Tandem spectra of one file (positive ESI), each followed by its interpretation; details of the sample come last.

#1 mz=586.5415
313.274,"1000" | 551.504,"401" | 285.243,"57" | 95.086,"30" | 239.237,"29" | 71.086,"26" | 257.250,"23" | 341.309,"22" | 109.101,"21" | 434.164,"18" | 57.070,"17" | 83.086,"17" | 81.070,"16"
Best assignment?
diacylglycerol; DG 16:0_16:0; C35H68O5; [M+NH4]+. The spectrum gives chain length, not branching or attachment site.
Fragment ions: m/z 285.243 C17H33O3+; m/z 313.274 C19H37O3+; m/z 551.504 C35H67O4+ loss of H2O + NH3

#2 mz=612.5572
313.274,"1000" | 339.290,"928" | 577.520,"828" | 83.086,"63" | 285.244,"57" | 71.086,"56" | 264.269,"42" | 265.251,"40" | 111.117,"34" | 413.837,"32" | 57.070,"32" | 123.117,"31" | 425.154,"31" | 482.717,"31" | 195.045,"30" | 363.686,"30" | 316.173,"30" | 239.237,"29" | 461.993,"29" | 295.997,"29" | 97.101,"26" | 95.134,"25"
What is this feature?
Lipid: DG 16:0_18:1 (C37H70O5, [M+NH4]+).
Fragment ions: m/z 71.086 C5H11+; m/z 83.086 C6H11+; m/z 264.269 C18H34N+; m/z 285.244 C17H33O3+; m/z 313.274 C19H37O3+; m/z 339.290 C21H39O3+; m/z 577.520 C37H69O4+ loss of H2O + NH3

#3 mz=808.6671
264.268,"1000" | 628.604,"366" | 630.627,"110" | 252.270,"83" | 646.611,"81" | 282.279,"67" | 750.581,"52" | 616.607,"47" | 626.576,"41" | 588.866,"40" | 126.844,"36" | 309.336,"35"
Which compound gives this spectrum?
HexCer 18:1;O2/24:2, C48H89NO8, [M+H]+; hexosylceramide by its class-specific fragments.
Fragment ions: m/z 252.270 C17H34N+; m/z 264.268 C18H34N+; m/z 282.279 C18H36NO+; m/z 628.604 C42H78NO2+ loss of C6H12O6; m/z 646.611 C42H80NO3+ loss of C6H10O5

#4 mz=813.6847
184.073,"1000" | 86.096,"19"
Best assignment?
C47H94N2O6P+; most likely C47H93N2O6P as [M+H]+. No structure assigned. Class: Sphingolipids.
Fragment ions: m/z 184.073 C5H15NO4P+

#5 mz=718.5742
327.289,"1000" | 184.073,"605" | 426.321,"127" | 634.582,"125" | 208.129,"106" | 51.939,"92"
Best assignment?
Level 3: PC O-32:1 | C40H80NO7P | [M+H]+.
Fragment ions: m/z 184.073 C5H15NO4P+; m/z 327.289 C20H39O3+

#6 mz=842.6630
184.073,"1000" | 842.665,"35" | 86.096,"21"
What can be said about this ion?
C48H93NO8P+; most likely C48H92NO8P as [M+H]+. No structure assigned. Class: Glycerophospholipids.
Fragment ions: m/z 184.073 C5H15NO4P+; m/z 842.665 C48H93NO8P+ (precursor)

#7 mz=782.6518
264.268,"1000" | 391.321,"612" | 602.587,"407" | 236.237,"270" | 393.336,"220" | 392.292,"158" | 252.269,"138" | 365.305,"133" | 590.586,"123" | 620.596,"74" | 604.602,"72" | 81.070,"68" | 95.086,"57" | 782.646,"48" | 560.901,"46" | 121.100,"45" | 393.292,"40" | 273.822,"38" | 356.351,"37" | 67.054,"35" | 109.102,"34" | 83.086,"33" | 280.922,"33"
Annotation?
HexCer 18:1;O2/22:1, C46H87NO8, [M+H]+; hexosylceramide by its class-specific fragments.
Fragment ions: m/z 81.070 C6H9+; m/z 95.086 C7H11+; m/z 121.100 C9H13+; m/z 236.237 C16H30N+; m/z 252.269 C17H34N+; m/z 264.268 C18H34N+; m/z 365.305 C23H41O3+; m/z 391.321 C25H43O3+; m/z 392.292 C24H40O4+•; m/z 393.336 C25H45O3+; m/z 590.586 C39H76NO2+ loss of C7H12O6; m/z 602.587 C40H76NO2+ loss of C6H12O6; m/z 604.602 C40H78NO2+ loss of C6H10O6; m/z 620.596 C40H78NO3+ loss of C6H10O5; m/z 782.646 C46H88NO8+ (precursor)

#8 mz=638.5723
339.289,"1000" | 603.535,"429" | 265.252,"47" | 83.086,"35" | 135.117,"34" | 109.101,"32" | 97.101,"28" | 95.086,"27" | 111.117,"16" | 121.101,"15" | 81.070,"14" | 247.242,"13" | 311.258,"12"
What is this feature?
[M+NH4]+ of DG 18:1_18:1, C39H72O5 (rule-based lipid annotation).
Fragment ions: m/z 265.252 C18H33O+; m/z 339.289 C21H39O3+; m/z 603.535 C39H71O4+ loss of H2O + NH3

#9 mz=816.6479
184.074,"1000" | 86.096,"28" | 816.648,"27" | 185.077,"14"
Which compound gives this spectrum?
C46H91NO8P+; most likely C46H90NO8P as [M+H]+. No structure assigned. Class: Glycerophospholipids.
Fragment ions: m/z 184.074 C5H15NO4P+; m/z 816.648 C46H91NO8P+ (precursor)

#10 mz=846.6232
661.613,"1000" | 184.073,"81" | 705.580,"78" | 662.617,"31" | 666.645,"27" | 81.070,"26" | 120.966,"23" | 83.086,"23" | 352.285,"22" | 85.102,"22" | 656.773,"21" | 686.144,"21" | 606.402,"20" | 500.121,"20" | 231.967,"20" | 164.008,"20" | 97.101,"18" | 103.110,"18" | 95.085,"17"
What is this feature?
Level 3: PS 40:1 | C46H88NO10P | [M+H]+.
Fragment ions: m/z 661.613 C43H81O4+ loss of C3H8NO6P; m/z 705.580 C40H82O7P+ loss of C6H7NO3

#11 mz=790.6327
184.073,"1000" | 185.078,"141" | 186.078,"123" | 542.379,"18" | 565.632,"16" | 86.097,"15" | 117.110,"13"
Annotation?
PC 36:0, C44H88NO8P, [M+H]+; phosphatidylcholine by its class-specific fragments. Sum composition; the individual chains are not resolved.
Fragment ions: m/z 184.073 C5H15NO4P+

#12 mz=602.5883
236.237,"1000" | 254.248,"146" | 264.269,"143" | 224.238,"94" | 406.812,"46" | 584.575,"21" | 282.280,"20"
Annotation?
Composition C40H76NO2+; not identified further. Class: Sphingolipids.
Fragment ions: m/z 224.238 C15H30N+; m/z 236.237 C16H30N+; m/z 254.248 C16H32NO+; m/z 264.269 C18H34N+

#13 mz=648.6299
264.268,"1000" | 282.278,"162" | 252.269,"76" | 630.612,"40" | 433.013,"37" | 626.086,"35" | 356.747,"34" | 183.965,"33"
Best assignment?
ceramide; Cer 18:1;O2/24:1; C42H81NO3; [M+H]+. Double-bond positions are not determined.
Fragment ions: m/z 252.269 C17H34N+; m/z 264.268 C18H34N+; m/z 282.278 C18H36NO+

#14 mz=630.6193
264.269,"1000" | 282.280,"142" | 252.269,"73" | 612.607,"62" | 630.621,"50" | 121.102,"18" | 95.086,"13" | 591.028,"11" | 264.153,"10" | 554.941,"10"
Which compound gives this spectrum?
Cer 18:1;O2/24:1, C42H81NO3, [M+H-H2O]+; ceramide by its class-specific fragments.
Fragment ions: m/z 252.269 C17H34N+; m/z 264.269 C18H34N+; m/z 282.280 C18H36NO+; m/z 612.607 C42H78NO+ loss of H2O; m/z 630.621 C42H80NO2+ (precursor)

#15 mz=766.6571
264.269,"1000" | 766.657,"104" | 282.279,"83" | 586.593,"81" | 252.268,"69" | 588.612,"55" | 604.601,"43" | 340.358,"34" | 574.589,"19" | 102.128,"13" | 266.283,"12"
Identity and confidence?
C46H88NO7+; most likely C46H89NO8 as [M+H-H2O]+. No structure assigned.
Fragment ions: m/z 252.268 C17H34N+; m/z 264.269 C18H34N+; m/z 282.279 C18H36NO+; m/z 586.593 C40H76NO+ loss of C6H12O6; m/z 604.601 C40H78NO2+ loss of C6H10O5; m/z 766.657 C46H88NO7+ (precursor)

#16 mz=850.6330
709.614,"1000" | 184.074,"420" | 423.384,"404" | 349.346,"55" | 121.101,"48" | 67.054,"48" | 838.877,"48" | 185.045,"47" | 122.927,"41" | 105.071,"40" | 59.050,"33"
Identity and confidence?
Composition C49H89NO8P+; not identified further. Class: Glycerophospholipids.
Fragment ions: m/z 67.054 C5H7+; m/z 105.071 C8H9+; m/z 121.101 C9H13+; m/z 184.074 C5H15NO4P+; m/z 185.045 C8H9O5+; m/z 349.346 C24H45O+; m/z 423.384 C27H51O3+; m/z 709.614 C47H81O4+ loss of C2H8NO4P

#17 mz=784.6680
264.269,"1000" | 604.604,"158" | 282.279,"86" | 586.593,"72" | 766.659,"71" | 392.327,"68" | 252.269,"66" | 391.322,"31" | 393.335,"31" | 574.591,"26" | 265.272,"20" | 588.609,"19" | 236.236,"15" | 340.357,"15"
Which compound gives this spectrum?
[M+H]+ of HexCer 18:1;O2/22:0, C46H89NO8 (rule-based lipid annotation).
Fragment ions: m/z 252.269 C17H34N+; m/z 264.269 C18H34N+; m/z 282.279 C18H36NO+; m/z 586.593 C40H76NO+ loss of C6H14O7; m/z 604.604 C40H78NO2+ loss of C6H12O6; m/z 766.659 C46H88NO7+ loss of H2O

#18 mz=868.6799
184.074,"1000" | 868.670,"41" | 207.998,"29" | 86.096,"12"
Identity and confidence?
C50H95NO8P+; most likely C50H94NO8P as [M+H]+. No structure assigned.
Fragment ions: m/z 184.074 C5H15NO4P+; m/z 868.670 C50H95NO8P+ (precursor)

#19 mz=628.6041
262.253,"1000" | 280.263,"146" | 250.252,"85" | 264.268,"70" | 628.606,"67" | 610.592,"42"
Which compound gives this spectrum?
Composition C42H78NO2+; not identified further.
Fragment ions: m/z 250.252 C17H32N+; m/z 262.253 C18H32N+; m/z 264.268 C18H34N+; m/z 280.263 C18H34NO+; m/z 610.592 C42H76NO+ loss of H2O; m/z 628.606 C42H78NO2+ (precursor)

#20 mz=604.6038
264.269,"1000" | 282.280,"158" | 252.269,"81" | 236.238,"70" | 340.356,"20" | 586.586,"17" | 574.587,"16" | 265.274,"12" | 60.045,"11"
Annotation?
Composition C40H78NO2+; not identified further. Class: Sphingolipids.
Fragment ions: m/z 236.238 C16H30N+; m/z 252.269 C17H34N+; m/z 264.269 C18H34N+; m/z 282.280 C18H36NO+

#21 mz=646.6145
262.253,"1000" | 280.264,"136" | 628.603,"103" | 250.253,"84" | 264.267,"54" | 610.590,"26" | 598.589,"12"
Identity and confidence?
C42H80NO3+; most likely C42H79NO3 as [M+H]+. No structure assigned. Class: Fatty Acyls.
Fragment ions: m/z 250.253 C17H32N+; m/z 262.253 C18H32N+; m/z 280.264 C18H34NO+; m/z 628.603 C42H78NO2+ loss of H2O

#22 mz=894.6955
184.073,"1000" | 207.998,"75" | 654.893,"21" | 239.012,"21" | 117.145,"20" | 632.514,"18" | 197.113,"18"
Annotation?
phosphatidylcholine; PC 44:4; C52H96NO8P; [M+H]+.
Fragment ions: m/z 184.073 C5H15NO4P+

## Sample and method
Organism: Homo sapiens
Mass spectrometer: Thermo Q Exactive Orbitrap
Method: positive polarity, reversed-phase C18
Material: LNCaP AI cells
Strain: LNCaP AI
Extract: butanol-methanol (1:1)
Sample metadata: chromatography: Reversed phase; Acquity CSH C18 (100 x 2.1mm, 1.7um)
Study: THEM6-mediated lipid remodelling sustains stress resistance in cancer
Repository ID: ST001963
